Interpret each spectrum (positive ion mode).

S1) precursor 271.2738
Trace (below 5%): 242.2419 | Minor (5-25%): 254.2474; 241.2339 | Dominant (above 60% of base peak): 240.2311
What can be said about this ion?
Likely formula C16H34N2O ([M+H]+, ion C16H35N2O+). RT = 315 s.
Peak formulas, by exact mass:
- m/z 240.2311 C15H30NO+
- m/z 254.2474 C16H32NO+
Chance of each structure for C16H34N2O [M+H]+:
- N-[3-(methylamino)propyl]dodecanamide, CCCCCCCCCCCC(=O)NCCCNC, p=0.30
- N-(3-aminopropyl)-N-methyldodecanamide, CCCCCCCCCCCC(=O)N(C)CCCN, p=0.07
- other, p=0.63

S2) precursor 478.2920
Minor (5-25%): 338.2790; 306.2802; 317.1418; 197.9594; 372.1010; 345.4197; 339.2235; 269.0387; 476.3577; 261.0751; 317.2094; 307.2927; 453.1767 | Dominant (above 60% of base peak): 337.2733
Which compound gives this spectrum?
Level 3: LPE 18:2 | C23H44NO7P | [M+H]+. The chain is known only by its carbons and double bonds. RT = 371 s.
Peak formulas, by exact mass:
- m/z 306.2802 C20H36NO+
- m/z 317.2094 C20H29O3+
- m/z 337.2733 C21H37O3+

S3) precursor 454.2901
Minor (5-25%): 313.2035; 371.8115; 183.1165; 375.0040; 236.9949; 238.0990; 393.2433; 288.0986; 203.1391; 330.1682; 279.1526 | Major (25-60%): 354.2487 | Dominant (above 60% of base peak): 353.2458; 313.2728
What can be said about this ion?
Fragments are those of a lysophosphatidylethanolamine. Mass fits LPE 16:0, C21H44NO7P, as [M+H]+. The spectrum gives chain length, not branching or attachment site. RT = 383 s.
Peak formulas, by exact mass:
- m/z 183.1165 C14H15+
- m/z 313.2728 C19H37O3+
- m/z 330.1682 C12H29NO7P+
- m/z 353.2458 C17H38O5P+

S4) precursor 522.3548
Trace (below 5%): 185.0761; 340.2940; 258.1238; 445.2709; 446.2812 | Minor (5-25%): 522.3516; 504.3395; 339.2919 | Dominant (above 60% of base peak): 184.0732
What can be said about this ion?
The ion is C26H53NO7P+. Likely class: Glycerophospholipids. RT = 401 s.
Peak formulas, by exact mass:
- m/z 184.0732 C5H15NO4P+
- m/z 522.3516 C26H53NO7P+ precursor

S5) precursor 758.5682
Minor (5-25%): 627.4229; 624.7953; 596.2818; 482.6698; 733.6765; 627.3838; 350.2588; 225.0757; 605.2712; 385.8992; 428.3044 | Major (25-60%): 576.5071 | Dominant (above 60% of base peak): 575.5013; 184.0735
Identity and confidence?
Level 3: PC 34:2 | C42H80NO8P | [M+H]+. Only the total of carbons and double bonds is known. RT = 405 s.
Peak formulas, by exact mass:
- m/z 184.0735 C5H15NO4P+
- m/z 225.0757 C11H13O5+
- m/z 575.5013 C37H67O4+
- m/z 627.4229 C34H62NO7P+•

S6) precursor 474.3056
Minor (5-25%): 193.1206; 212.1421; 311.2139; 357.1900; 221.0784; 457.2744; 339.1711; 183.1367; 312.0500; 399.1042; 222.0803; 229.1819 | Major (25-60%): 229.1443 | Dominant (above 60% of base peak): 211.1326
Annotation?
The ion is C24H44NO8+. RT = 409 s.
Peak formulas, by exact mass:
- m/z 211.1326 C12H19O3+
- m/z 229.1443 C12H21O4+
- m/z 357.1900 C18H29O7+
Chance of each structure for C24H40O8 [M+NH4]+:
- 1,4,15,18-tetraoxacyclooctacosane-5,14,19,28-tetrone, O=C1CCCCCCCCC(=O)OCCOC(=O)CCCCCCCCC(=O)OCCO1, p=0.18
- CCCCCCC(O)C=CC(=O)OC1C(C)CC(C)(C(OC(C)=O)C(C)C(=O)O)OC1C (in silico), p=0.03
- other, p=0.79

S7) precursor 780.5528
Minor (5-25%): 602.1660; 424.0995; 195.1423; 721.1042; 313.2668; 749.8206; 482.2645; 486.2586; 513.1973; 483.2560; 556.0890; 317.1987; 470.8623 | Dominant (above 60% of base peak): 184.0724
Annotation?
Fragments are those of a phosphatidylcholine. Mass fits PC 36:5, C44H78NO8P, as [M+H]+. RT = 416 s.
Peak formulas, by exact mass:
- m/z 184.0724 C5H15NO4P+
- m/z 482.2645 C25H41NO6P+

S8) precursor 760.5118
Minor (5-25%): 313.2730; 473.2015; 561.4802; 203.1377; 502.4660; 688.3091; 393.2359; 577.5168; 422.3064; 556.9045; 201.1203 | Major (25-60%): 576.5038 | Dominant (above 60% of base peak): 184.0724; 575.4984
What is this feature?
Level 3: PS 34:2 | C40H74NO10P | [M+H]+. Only the total of carbons and double bonds is known. RT = 419 s.
Peak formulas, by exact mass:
- m/z 313.2730 C19H37O3+
- m/z 577.5168 C37H69O4+

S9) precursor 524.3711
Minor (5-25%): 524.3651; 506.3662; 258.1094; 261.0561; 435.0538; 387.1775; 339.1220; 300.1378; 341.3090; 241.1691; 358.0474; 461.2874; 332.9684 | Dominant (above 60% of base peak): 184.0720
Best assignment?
The ion is C26H55NO7P+. Likely class: Glycerophospholipids. RT = 429 s.
Peak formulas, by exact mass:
- m/z 184.0720 C9H12O4+•
- m/z 258.1094 C8H21NO6P+
- m/z 524.3651 C26H55NO7P+ precursor

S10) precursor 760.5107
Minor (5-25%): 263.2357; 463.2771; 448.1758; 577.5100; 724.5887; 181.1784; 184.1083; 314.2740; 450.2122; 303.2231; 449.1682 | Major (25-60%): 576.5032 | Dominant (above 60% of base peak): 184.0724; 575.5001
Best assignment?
Fragments are those of a phosphatidylserine. Mass fits PS 34:2, C40H74NO10P, as [M+H]+. Only the total of carbons and double bonds is known. RT = 440 s.
Peak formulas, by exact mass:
- m/z 263.2357 C18H31O+
- m/z 575.5001 C37H67O4+

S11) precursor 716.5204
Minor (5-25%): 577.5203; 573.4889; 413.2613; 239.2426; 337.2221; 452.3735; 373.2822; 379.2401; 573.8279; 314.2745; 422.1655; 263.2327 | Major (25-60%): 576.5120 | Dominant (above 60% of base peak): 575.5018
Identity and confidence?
PE 34:2, C39H74NO8P, [M+H]+; phosphatidylethanolamine by its class-specific fragments. Sum composition; the individual chains are not resolved. RT = 467 s.
Peak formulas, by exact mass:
- m/z 452.3735 C27H50NO4+
- m/z 573.4889 C37H65O4+
- m/z 575.5018 C37H67O4+
- m/z 576.5120 C33H71NO4P+
- m/z 577.5203 C37H69O4+

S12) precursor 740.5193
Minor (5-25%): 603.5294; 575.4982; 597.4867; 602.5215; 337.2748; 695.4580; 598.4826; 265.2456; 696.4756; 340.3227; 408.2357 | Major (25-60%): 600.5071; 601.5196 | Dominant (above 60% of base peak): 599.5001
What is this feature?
Level 3: PE 36:4 | C41H74NO8P | [M+H]+. Sum composition; the individual chains are not resolved. RT = 485 s.
Peak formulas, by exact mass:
- m/z 337.2748 C21H37O3+
- m/z 599.5001 C39H67O4+
- m/z 601.5196 C39H69O4+

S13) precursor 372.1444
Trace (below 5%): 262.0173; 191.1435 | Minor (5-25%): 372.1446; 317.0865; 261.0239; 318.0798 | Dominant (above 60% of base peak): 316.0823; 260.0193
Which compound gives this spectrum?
Likely formula C21H25NOS2 ([M+H]+, ion C21H26NOS2+). Likely class: Benzothiazoles. RT = 514 s.
Peak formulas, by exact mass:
- m/z 260.0193 C13H10NOS2+
- m/z 316.0823 C17H18NOS2+
- m/z 372.1446 C21H26NOS2+ precursor
Chance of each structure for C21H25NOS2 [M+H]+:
- CC(C)(C)c1cc(Sc2nc3ccccc3s2)cc(C(C)(C)C)c1O (in silico), p=0.19
- CC(C)(C)c1cc(Sc2nc3ccccc3s2)c(O)c(C(C)(C)C)c1 (in silico), p=0.04
- other, p=0.77

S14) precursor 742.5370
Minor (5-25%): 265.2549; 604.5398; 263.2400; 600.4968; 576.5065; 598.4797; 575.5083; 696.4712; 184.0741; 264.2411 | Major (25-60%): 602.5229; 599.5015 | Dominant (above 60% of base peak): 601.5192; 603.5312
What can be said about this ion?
The ion is C41H77NO8P+. Likely class: Glycerophospholipids. RT = 517 s.
Peak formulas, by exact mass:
- m/z 184.0741 C5H15NO4P+
- m/z 575.5083 C40H65NO+•
- m/z 599.5015 C39H67O4+
- m/z 600.4968 C38H66NO4+
- m/z 601.5192 C39H69O4+
- m/z 603.5312 C39H71O4+

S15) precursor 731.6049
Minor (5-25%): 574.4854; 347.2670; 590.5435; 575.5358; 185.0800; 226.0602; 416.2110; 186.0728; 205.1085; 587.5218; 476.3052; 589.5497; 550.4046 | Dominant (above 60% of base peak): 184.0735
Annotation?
[M+H]+ of SM 36:1;O2, C41H83N2O6P (rule-based lipid annotation). RT = 540 s.
Peak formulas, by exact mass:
- m/z 184.0735 C5H15NO4P+

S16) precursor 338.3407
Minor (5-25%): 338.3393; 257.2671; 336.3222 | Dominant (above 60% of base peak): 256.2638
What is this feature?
Likely formula C22H43NO ([M+H]+, ion C22H44NO+). RT = 543 s.
Peak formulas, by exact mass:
- m/z 256.2638 C16H34NO+
- m/z 338.3393 C22H44NO+ precursor
Chance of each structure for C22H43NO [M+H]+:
- N-cyclohexylhexadecanamide, CCCCCCCCCCCCCCCC(=O)NC1CCCCC1, p=0.59
- other, p=0.41

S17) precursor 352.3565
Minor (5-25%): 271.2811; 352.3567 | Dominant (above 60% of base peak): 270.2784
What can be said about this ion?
Likely formula C23H45NO ([M+H]+, ion C23H46NO+). RT = 559 s.
Peak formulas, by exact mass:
- m/z 270.2784 C17H36NO+
- m/z 352.3567 C23H46NO+ precursor
Chance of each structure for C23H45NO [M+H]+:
- N-cyclohexylheptadecanamide, CCCCCCCCCCCCCCCCC(=O)NC1CCCCC1, p=0.25
- CCCCCCCCCCCCCCCC(=O)N(C)C1CCCCC1 (in silico), p=0.04
- other, p=0.71

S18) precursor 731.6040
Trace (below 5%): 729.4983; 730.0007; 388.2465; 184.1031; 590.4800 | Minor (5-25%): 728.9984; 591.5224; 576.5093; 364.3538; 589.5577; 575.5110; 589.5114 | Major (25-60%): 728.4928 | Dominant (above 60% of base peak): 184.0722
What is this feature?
Lipid: SM 36:1;O2 (C41H83N2O6P, [M+H]+). Only the total of carbons and double bonds is known. RT = 560 s.
Peak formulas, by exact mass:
- m/z 184.0722 C5H15NO4P+
- m/z 576.5093 C33H71NO4P+
- m/z 591.5224 C33H72N2O4P+

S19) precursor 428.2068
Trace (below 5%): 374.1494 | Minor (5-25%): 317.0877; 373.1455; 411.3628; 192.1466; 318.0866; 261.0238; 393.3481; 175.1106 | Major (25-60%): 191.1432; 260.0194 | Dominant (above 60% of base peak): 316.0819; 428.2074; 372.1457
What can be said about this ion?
Likely formula C25H33NOS2 ([M+H]+, ion C25H34NOS2+). Likely class: Benzothiazoles. RT = 567 s.
Peak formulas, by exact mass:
- m/z 175.1106 C12H15O+
- m/z 191.1432 C13H19O+
- m/z 260.0194 C13H10NOS2+
- m/z 316.0819 C17H18NOS2+
- m/z 372.1457 C21H26NOS2+
- m/z 428.2074 C25H34NOS2+ precursor

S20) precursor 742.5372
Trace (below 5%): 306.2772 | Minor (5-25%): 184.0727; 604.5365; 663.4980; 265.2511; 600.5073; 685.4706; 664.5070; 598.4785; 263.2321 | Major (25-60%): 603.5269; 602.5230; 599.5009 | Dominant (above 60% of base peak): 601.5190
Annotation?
The ion is C41H77NO8P+. Likely class: Glycerophospholipids. RT = 572 s.
Peak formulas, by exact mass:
- m/z 184.0727 C5H15NO4P+
- m/z 265.2511 C18H33O+
- m/z 598.4785 C31H69NO7P+
- m/z 599.5009 C39H67O4+
- m/z 601.5190 C39H69O4+
- m/z 664.5070 C39H71NO5P+

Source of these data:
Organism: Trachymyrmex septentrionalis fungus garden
Instrument: maXis
Extract: dichloromethane/methanol
Material: fungus garden
Method: C18 reversed phase, ESI, maXis Q-TOF
Data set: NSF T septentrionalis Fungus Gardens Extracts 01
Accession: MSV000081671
